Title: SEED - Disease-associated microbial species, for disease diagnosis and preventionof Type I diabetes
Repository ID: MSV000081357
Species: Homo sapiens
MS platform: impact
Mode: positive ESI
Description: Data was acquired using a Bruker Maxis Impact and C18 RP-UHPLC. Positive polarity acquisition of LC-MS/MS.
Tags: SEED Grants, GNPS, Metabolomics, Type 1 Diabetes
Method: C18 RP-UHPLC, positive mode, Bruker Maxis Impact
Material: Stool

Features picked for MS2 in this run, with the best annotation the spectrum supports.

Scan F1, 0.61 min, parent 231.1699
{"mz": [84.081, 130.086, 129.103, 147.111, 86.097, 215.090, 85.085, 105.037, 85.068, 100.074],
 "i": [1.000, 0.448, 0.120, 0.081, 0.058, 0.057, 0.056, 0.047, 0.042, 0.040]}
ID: Likely formula C11H22N2O3 ([M+H]+, ion C11H23N2O3+). Class: Carboxylic acids and derivatives. Estimated probability 0.95.
Possible structures for C11H22N2O3 [M+H]+ (probability): 6-amino-2-(3-methylbutanoylamino)hexanoic acid, CC(C)CC(=O)NC(CCCCN)C(=O)O 0.12; Lys-C5:0, CCCCC(=O)NC(CCCCN)C(=O)O (in silico) 0.05; none of these 0.83
Peak formulas, by exact mass: m/z 147.111 C6H15N2O2+ (C5H8O lost); m/z 130.086 C6H12NO2+; m/z 129.103 C6H13N2O+; m/z 100.074 C5H10NO+; m/z 86.097 C5H12N+; m/z 84.081 C5H10N+

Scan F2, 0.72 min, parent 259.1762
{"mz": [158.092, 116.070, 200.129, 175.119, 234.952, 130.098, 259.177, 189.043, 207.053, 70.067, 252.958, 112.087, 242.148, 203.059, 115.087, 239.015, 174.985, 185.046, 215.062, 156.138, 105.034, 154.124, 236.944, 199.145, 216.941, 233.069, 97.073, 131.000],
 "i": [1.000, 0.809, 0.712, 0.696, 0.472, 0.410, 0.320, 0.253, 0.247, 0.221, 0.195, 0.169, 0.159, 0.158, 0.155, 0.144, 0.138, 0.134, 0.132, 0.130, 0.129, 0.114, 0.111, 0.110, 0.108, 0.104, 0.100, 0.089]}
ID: Likely formula C11H22N4O3 ([M+H]+, ion C11H23N4O3+). Class: Carboxylic acids and derivatives. Estimated probability 0.83.
Possible structures for C11H22N4O3 [M+H]+ (probability): Arg-C5:0, CCCCC(=O)NC(CCCNC(=N)N)C(=O)O (in silico) 0.11; CC(C)CC(=O)NC(CCCNC(=N)N)C(=O)O (in silico) 0.07; CCC(C)C(=O)NC(CCCNC(=N)N)C(=O)O (in silico) 0.03; none of these 0.79
Peak formulas, by exact mass: m/z 259.177 C11H23N4O3+ (precursor); m/z 242.148 C11H20N3O3+ (NH3 lost); m/z 200.129 C10H18NO3+ (CH5N3 lost); m/z 199.145 C10H19N2O2+ (CH4N2O lost); m/z 175.119 C6H15N4O2+ (C5H8O lost); m/z 158.092 C6H12N3O2+; m/z 156.138 C9H18NO+; m/z 154.124 C9H16NO+; m/z 130.098 C5H12N3O+; m/z 116.070 C5H10NO2+; m/z 115.087 C5H11N2O+; m/z 112.087 C5H10N3+; m/z 105.034 C7H5O+; m/z 70.067 C4H8N+

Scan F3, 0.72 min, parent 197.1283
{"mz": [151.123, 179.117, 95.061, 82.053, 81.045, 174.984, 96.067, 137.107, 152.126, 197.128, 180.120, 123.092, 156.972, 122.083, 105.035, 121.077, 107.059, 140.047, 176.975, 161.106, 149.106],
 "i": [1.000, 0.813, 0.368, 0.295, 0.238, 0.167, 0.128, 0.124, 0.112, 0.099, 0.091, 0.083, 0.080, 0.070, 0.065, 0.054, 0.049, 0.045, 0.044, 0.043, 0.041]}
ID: Likely formula C10H16N2O2 ([M+H]+, ion C10H17N2O2+). Estimated probability 0.96.
Possible structures for C10H16N2O2 [M+H]+ (probability): 7-(1H-imidazol-2-yl)heptanoic acid, O=C(O)CCCCCCc1ncc[nH]1 0.15; 7-(1H-imidazol-5-yl)heptanoic acid, O=C(O)CCCCCCc1cnc[nH]1 0.08; none of these 0.77
Peak formulas, by exact mass: m/z 197.128 C10H17N2O2+ (precursor); m/z 179.117 C10H15N2O+ (H2O lost); m/z 161.106 C10H13N2+ (2 H2O lost); m/z 151.123 C9H15N2+ (CH2O2 lost); m/z 149.106 C9H13N2+ (CH4O2 lost); m/z 137.107 C8H13N2+ (C2H4O2 lost); m/z 123.092 C7H11N2+ (C3H6O2 lost); m/z 121.077 C7H9N2+ (C3H8O2 lost); m/z 107.059 C6H7N2+ (C4H10O2 lost); m/z 105.035 C7H5O+ (C3H12N2O lost); m/z 95.061 C5H7N2+; m/z 81.045 C4H5N2+

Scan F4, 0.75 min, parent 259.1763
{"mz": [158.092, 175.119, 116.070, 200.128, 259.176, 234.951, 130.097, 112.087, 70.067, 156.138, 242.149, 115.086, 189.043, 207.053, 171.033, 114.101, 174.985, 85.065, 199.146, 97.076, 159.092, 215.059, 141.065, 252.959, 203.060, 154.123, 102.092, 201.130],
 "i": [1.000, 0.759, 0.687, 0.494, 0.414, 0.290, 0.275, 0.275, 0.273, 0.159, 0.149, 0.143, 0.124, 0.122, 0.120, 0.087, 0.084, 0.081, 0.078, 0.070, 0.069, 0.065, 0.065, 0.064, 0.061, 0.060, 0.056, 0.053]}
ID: Formula C11H22N4O3, ion [M+H]+. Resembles Arg-C5:0 (CCCCC(=O)NC(CCCNC(=N)N)C(=O)O) but not peak for peak; possibly an isomer.
Peak formulas, by exact mass: m/z 259.176 C11H23N4O3+ (precursor); m/z 242.149 C11H20N3O3+ (NH3 lost); m/z 200.128 C10H18NO3+ (CH5N3 lost); m/z 199.146 C10H19N2O2+ (CH4N2O lost); m/z 175.119 C6H15N4O2+ (C5H8O lost); m/z 159.092 C10H11N2+; m/z 158.092 C6H12N3O2+; m/z 156.138 C9H18NO+; m/z 154.123 C9H16NO+; m/z 141.065 C6H9N2O2+; m/z 130.097 C5H12N3O+; m/z 116.070 C5H10NO2+; m/z 115.086 C5H11N2O+; m/z 114.101 C5H12N3+; m/z 112.087 C5H10N3+; m/z 102.092 C5H12NO+; m/z 97.076 C5H9N2+; m/z 85.065 C5H9O+

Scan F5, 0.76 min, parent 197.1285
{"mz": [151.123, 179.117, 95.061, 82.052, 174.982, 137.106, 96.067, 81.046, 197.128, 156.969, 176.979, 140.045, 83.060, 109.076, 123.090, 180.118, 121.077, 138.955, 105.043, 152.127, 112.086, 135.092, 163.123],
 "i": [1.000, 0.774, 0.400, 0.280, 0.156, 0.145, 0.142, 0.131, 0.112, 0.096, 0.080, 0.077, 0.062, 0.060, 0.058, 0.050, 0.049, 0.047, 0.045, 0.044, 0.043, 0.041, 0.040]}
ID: Likely formula C10H16N2O2 ([M+H]+, ion C10H17N2O2+). Estimated probability 0.96.
Possible structures for C10H16N2O2 [M+H]+ (probability): 7-(1H-imidazol-2-yl)heptanoic acid, O=C(O)CCCCCCc1ncc[nH]1 0.15; 7-(1H-imidazol-5-yl)heptanoic acid, O=C(O)CCCCCCc1cnc[nH]1 0.08; none of these 0.77
Peak formulas, by exact mass: m/z 197.128 C10H17N2O2+ (precursor); m/z 179.117 C10H15N2O+ (H2O lost); m/z 151.123 C9H15N2+ (CH2O2 lost); m/z 137.106 C8H13N2+ (C2H4O2 lost); m/z 135.092 C8H11N2+ (C2H6O2 lost); m/z 123.090 C7H11N2+ (C3H6O2 lost); m/z 121.077 C7H9N2+ (C3H8O2 lost); m/z 109.076 C6H9N2+ (C4H8O2 lost); m/z 95.061 C5H7N2+; m/z 83.060 C4H7N2+; m/z 81.046 C4H5N2+

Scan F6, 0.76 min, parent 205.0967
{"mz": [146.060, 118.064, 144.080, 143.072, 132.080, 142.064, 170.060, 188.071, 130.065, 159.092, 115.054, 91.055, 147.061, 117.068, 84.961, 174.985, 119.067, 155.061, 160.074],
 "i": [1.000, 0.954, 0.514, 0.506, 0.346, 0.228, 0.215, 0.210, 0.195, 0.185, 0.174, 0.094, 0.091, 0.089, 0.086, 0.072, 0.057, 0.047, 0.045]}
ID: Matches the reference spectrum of Tryptophan. Formula C11H12N2O2, ion [M+H]+, structure NC(Cc1c[nH]c2ccccc12)C(=O)O. Class: Organoheterocyclic compounds / Indoles and derivatives.
Peak formulas, by exact mass: m/z 188.071 C11H10NO2+ (NH3 lost); m/z 170.060 C11H8NO+ (H2O + NH3 lost); m/z 159.092 C10H11N2+ tryptophan immonium; m/z 146.060 C9H8NO+ (C2H5NO lost); m/z 144.080 C10H10N+ (CH3NO2 lost); m/z 142.064 C10H8N+ (CH5NO2 lost); m/z 132.080 C9H10N+ from *Cc1c[nH]c2ccccc12; m/z 130.065 C9H8N+ indolylmethyl (quinolinium); m/z 118.064 C8H8N+ from *c1c[nH]c2ccccc12; m/z 117.068 C4H9N2O2+ (C7H4 lost); m/z 115.054 C9H7+ (C2H6N2O2 lost); m/z 91.055 C7H7+

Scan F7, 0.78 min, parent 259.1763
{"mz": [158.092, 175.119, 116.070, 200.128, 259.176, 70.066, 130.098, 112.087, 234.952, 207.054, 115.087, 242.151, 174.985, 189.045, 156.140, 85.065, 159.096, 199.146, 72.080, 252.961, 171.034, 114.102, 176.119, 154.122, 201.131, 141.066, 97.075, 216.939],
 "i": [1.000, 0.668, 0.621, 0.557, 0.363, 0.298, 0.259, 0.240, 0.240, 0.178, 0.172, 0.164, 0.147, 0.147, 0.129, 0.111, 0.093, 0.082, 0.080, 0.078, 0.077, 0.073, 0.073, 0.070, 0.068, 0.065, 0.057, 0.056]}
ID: Likely formula C11H22N4O3 ([M+H]+, ion C11H23N4O3+). Estimated probability 0.95.
Peak formulas, by exact mass: m/z 259.176 C11H23N4O3+ (precursor); m/z 242.151 C11H20N3O3+ (NH3 lost); m/z 200.128 C10H18NO3+ (CH5N3 lost); m/z 199.146 C10H19N2O2+ (CH4N2O lost); m/z 176.119 C10H14N3+ (CH9NO3 lost); m/z 175.119 C6H15N4O2+ (C5H8O lost); m/z 158.092 C6H12N3O2+; m/z 156.140 C9H18NO+; m/z 154.122 C9H16NO+; m/z 141.066 C6H9N2O2+; m/z 130.098 C5H12N3O+; m/z 116.070 C5H10NO2+; m/z 115.087 C5H11N2O+; m/z 114.102 C5H12N3+; m/z 112.087 C5H10N3+; m/z 97.075 C5H9N2+; m/z 85.065 C5H9O+; m/z 72.080 C4H10N+; m/z 70.066 C4H8N+

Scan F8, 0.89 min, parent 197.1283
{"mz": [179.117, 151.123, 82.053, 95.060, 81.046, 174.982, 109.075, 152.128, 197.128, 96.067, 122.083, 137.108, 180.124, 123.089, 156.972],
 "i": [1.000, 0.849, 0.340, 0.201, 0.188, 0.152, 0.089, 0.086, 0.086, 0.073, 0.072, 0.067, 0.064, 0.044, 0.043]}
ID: Likely formula C10H16N2O2 ([M+H]+, ion C10H17N2O2+). Estimated probability 0.98.
Possible structures for C10H16N2O2 [M+H]+ (probability): 7-(1H-imidazol-2-yl)heptanoic acid, O=C(O)CCCCCCc1ncc[nH]1 0.15; 7-(1H-imidazol-5-yl)heptanoic acid, O=C(O)CCCCCCc1cnc[nH]1 0.08; none of these 0.77
Peak formulas, by exact mass: m/z 197.128 C10H17N2O2+ (precursor); m/z 179.117 C10H15N2O+ (H2O lost); m/z 151.123 C9H15N2+ (CH2O2 lost); m/z 137.108 C8H13N2+ (C2H4O2 lost); m/z 109.075 C6H9N2+ (C4H8O2 lost); m/z 95.060 C5H7N2+; m/z 81.046 C4H5N2+

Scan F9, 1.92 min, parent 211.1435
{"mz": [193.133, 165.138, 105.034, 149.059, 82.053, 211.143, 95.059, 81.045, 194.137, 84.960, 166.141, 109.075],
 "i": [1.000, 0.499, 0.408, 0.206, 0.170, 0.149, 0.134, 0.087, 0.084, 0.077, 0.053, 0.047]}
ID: Likely formula C11H18N2O2 ([M+H]+, ion C11H19N2O2+). Estimated probability 0.98.
Possible structures for C11H18N2O2 [M+H]+ (probability): 8-(1H-imidazol-2-yl)octanoic acid, O=C(O)CCCCCCCc1ncc[nH]1 0.14; 8-(1H-imidazol-5-yl)octanoic acid, O=C(O)CCCCCCCc1cnc[nH]1 0.07; 7-(1-methylimidazol-2-yl)heptanoic acid, Cn1ccnc1CCCCCCC(=O)O 0.04; none of these 0.75
Peak formulas, by exact mass: m/z 211.143 C11H19N2O2+ (precursor); m/z 193.133 C11H17N2O+ (H2O lost); m/z 165.138 C10H17N2+ (CH2O2 lost); m/z 109.075 C6H9N2+; m/z 105.034 C7H5O+; m/z 95.059 C5H7N2+; m/z 81.045 C4H5N2+

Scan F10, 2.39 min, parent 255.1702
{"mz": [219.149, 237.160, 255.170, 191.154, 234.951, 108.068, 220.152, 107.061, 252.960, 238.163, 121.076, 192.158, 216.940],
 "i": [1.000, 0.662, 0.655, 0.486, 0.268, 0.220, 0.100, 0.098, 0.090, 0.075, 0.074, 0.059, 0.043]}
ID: Likely formula C13H22N2O3 ([M+H]+, ion C13H23N2O3+). Class: Hydroxy acids and derivatives. Estimated probability 0.98.
Peak formulas, by exact mass: m/z 255.170 C13H23N2O3+ (precursor); m/z 237.160 C13H21N2O2+ (H2O lost); m/z 219.149 C13H19N2O+ (2 H2O lost); m/z 191.154 C12H19N2+ (CH2O2 + H2O lost); m/z 121.076 C7H9N2+; m/z 107.061 C6H7N2+

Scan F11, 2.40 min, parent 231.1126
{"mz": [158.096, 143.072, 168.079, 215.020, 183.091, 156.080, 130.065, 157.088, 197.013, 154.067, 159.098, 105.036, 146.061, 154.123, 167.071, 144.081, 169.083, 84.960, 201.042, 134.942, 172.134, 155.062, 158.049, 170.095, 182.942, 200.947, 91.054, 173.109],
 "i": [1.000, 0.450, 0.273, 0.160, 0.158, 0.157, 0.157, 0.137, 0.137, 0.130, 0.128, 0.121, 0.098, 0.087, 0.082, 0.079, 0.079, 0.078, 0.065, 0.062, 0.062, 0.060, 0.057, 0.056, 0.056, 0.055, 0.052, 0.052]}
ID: Tentative: Tetrahydroharman-3-carboxylic acid (C13H14N2O2, [M+H]+), CC1NC(C(=O)O)Cc2c1[nH]c1ccccc21, or a close isomer.
Peak formulas, by exact mass: m/z 170.095 C12H12N+ (CH3NO2 lost); m/z 168.079 C12H10N+ (CH5NO2 lost); m/z 158.096 C11H12N+ (C2H3NO2 lost); m/z 156.080 C11H10N+ (C2H5NO2 lost); m/z 154.067 C11H8N+ (C2H7NO2 lost); m/z 146.061 C9H8NO+ (C4H7NO lost); m/z 144.081 C10H10N+ (C3H5NO2 lost); m/z 130.065 C9H8N+

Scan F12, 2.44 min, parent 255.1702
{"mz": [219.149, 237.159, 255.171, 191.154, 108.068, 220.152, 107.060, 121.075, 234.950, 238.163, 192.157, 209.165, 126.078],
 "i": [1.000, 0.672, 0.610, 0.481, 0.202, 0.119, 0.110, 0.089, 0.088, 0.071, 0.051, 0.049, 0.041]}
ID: Ion formula C13H23N2O3+; adduct and structure open. Estimated probability 0.98.
Possible structures for C13H22N2O3 [M+H]+ (probability): O=C(O)CCCCCCCCC(O)c1cnc[nH]1 (in silico) 0.11; none of these 0.89
Peak formulas, by exact mass: m/z 255.171 C13H23N2O3+ (precursor); m/z 237.159 C13H21N2O2+ (H2O lost); m/z 219.149 C13H19N2O+ (2 H2O lost); m/z 209.165 C12H21N2O+ (CH2O2 lost); m/z 191.154 C12H19N2+ (CH2O2 + H2O lost); m/z 121.075 C7H9N2+; m/z 107.060 C6H7N2+

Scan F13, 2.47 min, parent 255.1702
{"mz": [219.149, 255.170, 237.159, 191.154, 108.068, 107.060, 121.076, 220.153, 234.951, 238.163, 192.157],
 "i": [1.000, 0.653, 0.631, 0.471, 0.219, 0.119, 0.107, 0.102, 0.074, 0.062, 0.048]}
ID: Likely formula C13H22N2O3 ([M+H]+, ion C13H23N2O3+). Estimated probability 0.98.
Peak formulas, by exact mass: m/z 255.170 C13H23N2O3+ (precursor); m/z 237.159 C13H21N2O2+ (H2O lost); m/z 219.149 C13H19N2O+ (2 H2O lost); m/z 191.154 C12H19N2+ (CH2O2 + H2O lost); m/z 121.076 C7H9N2+; m/z 107.060 C6H7N2+

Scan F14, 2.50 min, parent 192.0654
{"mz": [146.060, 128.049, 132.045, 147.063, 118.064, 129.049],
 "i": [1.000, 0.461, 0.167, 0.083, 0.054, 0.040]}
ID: [M+H]+, C10H9NO3, O=C(O)CC1C(=O)Nc2ccccc21, (2-oxo-2,3-dihydro-1H-indol-3-yl)acetic acid [level 2] The isomer 2-oxo-1,2,3,4-tetrahydroquinoline-4-carboxylic acid (O=C1CC(C(=O)O)c2ccccc2N1) fits about as well.
Peak formulas, by exact mass: m/z 146.060 C9H8NO+ (CH2O2 lost); m/z 132.045 C8H6NO+ (C2H4O2 lost); m/z 128.049 C9H6N+ (CH2O2 + H2O lost); m/z 118.064 C8H8N+ (C2H2O3 lost)

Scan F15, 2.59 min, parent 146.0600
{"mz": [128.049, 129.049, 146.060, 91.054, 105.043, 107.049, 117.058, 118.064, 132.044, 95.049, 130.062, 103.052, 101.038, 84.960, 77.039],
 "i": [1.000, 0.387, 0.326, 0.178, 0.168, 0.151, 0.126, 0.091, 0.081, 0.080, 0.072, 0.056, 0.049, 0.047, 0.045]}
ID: Ion formula C9H8NO+; adduct and structure open. Class: Isoquinolines and derivatives. Estimated probability 1.00.
Peak formulas, by exact mass: m/z 146.060 C9H8NO+ (precursor); m/z 132.044 C8H6NO+ (CH2 lost); m/z 128.049 C9H6N+ (H2O lost); m/z 118.064 C8H8N+ (CO lost); m/z 107.049 C7H7O+ (C2HN lost); m/z 101.038 C8H5+ (CH3NO lost); m/z 91.054 C7H7+ (C2HNO lost); m/z 77.039 C6H5+ (C3H3NO lost)

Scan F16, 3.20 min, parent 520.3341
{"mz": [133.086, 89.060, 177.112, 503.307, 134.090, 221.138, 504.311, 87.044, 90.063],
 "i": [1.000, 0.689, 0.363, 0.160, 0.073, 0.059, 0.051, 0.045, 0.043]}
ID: Putatively undecaethylene glycol (C22H46O12, [M+NH4]+): C(COCCOCCOCCO)OCCOCCOCCOCCOCCOCCOCCO.
Peak formulas, by exact mass: m/z 503.307 C22H47O12+ (NH3 lost); m/z 221.138 C10H21O5+ from *CCOCCOCCOCCOCCO; m/z 177.112 C8H17O4+ from *CCOCCOCCOCCO; m/z 133.086 C6H13O3+ from *CCOCCOCCO; m/z 89.060 C4H9O2+ from *CCOCCO; m/z 87.044 C4H7O2+

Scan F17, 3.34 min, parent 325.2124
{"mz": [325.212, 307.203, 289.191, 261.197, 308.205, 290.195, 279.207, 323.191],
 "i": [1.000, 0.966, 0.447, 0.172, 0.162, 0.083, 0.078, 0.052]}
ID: Likely formula C17H28N2O4 ([M+H]+, ion C17H29N2O4+). Estimated probability 0.93.
Peak formulas, by exact mass: m/z 325.212 C17H29N2O4+ (precursor); m/z 307.203 C17H27N2O3+ (H2O lost); m/z 289.191 C17H25N2O2+ (2 H2O lost); m/z 279.207 C16H27N2O2+ (CH2O2 lost); m/z 261.197 C16H25N2O+ (CH2O2 + H2O lost)

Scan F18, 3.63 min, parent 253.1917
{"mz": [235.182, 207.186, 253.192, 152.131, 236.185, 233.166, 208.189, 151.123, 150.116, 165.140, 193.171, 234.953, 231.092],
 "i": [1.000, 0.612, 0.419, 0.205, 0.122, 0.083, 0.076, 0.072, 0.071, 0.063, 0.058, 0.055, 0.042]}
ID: Best formula C14H24N2O2 as [M+H]+; not identified further.
Peak formulas, by exact mass: m/z 253.192 C14H25N2O2+ (precursor); m/z 235.182 C14H23N2O+ (H2O lost); m/z 207.186 C13H23N2+ (CH2O2 lost); m/z 193.171 C12H21N2+ (C2H4O2 lost); m/z 165.140 C10H17N2+ (C4H8O2 lost); m/z 151.123 C9H15N2+

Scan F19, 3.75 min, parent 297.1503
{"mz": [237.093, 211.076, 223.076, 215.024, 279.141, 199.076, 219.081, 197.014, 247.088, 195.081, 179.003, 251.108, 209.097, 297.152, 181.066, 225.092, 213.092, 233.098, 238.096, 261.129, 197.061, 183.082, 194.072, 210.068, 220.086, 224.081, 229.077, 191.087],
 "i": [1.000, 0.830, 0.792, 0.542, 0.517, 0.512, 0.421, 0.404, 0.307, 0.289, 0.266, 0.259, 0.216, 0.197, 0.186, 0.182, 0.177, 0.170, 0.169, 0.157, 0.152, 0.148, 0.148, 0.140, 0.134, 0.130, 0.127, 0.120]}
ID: Ion formula C19H21O3+; adduct and structure open. Estimated probability 0.94.
Peak formulas, by exact mass: m/z 297.152 C19H21O3+ (precursor); m/z 279.141 C19H19O2+ (H2O lost); m/z 261.129 C19H17O+ (2 H2O lost); m/z 251.108 C17H15O2+ (C2H6O lost); m/z 237.093 C16H13O2+ (C3H8O lost); m/z 233.098 C17H13O+ (C2H8O2 lost); m/z 225.092 C15H13O2+ (C4H8O lost); m/z 223.076 C15H11O2+ (C4H10O lost); m/z 219.081 C16H11O+ (C3H10O2 lost); m/z 213.092 C14H13O2+ (C5H8O lost); m/z 211.076 C14H11O2+ (C5H10O lost); m/z 209.097 C15H13O+ (C4H8O2 lost); m/z 199.076 C13H11O2+ (C6H10O lost); m/z 197.061 C13H9O2+; m/z 195.081 C14H11O+; m/z 191.087 C15H11+; m/z 183.082 C13H11O+; m/z 181.066 C13H9O+

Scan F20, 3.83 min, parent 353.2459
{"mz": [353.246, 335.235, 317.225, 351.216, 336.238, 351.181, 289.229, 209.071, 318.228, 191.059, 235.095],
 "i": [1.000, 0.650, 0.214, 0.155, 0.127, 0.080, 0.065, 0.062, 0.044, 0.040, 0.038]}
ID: Likely formula C19H32N2O4 ([M+H]+, ion C19H33N2O4+). Class: Fatty Acyls. Estimated probability 0.95.
Peak formulas, by exact mass: m/z 353.246 C19H33N2O4+ (precursor); m/z 335.235 C19H31N2O3+ (H2O lost); m/z 317.225 C19H29N2O2+ (2 H2O lost); m/z 289.229 C18H29N2O+ (CH2O2 + H2O lost)

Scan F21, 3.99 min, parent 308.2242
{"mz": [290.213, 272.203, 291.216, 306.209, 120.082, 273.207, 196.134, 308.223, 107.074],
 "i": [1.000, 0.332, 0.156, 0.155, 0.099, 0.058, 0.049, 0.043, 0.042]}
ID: Ion formula C18H30NO3+; adduct and structure open. Estimated probability 1.00.
Peak formulas, by exact mass: m/z 308.223 C18H30NO3+ (precursor); m/z 290.213 C18H28NO2+ (H2O lost); m/z 272.203 C18H26NO+ (2 H2O lost); m/z 196.134 C11H18NO2+; m/z 120.082 C8H10N+

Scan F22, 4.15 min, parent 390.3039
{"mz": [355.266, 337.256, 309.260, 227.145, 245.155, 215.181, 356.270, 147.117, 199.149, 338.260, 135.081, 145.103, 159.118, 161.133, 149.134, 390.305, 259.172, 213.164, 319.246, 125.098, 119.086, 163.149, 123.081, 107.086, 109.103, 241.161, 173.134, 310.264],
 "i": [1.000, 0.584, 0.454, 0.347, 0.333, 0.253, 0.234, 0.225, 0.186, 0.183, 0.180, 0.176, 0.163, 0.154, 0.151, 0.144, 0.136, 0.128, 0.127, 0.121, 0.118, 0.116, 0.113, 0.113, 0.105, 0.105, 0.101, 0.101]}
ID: Ion formula C24H40NO3+; adduct and structure open. Class: Steroids and steroid derivatives. Estimated probability 0.98.
Possible structures (probability): CC(CCC(=O)O)C1CCC2C3=CCC4CCCCC4(C)C3CC(=O)C21C as [M+NH4]+ (in silico) 0.07; CC(CCC(=O)O)C1CCC2C3CCC4CC(N)CCC4(C)C3CC(=O)C12C as [M+H]+ (in silico) 0.03; none of these 0.90
Peak formulas, by exact mass: m/z 390.305 C24H40NO3+ (precursor); m/z 355.266 C24H35O2+ (H2O + NH3 lost); m/z 337.256 C24H33O+ (2 H2O + NH3 lost); m/z 309.260 C23H33+ (CH7NO3 lost); m/z 259.172 C17H23O2+; m/z 245.155 C16H21O2+; m/z 215.181 C16H23+; m/z 213.164 C16H21+; m/z 199.149 C15H19+; m/z 173.134 C13H17+; m/z 163.149 C12H19+; m/z 161.133 C12H17+; m/z 159.118 C12H15+; m/z 149.134 C11H17+; m/z 147.117 C11H15+; m/z 145.103 C11H13+; m/z 135.081 C9H11O+; m/z 125.098 C8H13O+; m/z 123.081 C8H11O+; m/z 119.086 C9H11+; m/z 109.103 C8H13+; m/z 107.086 C8H11+
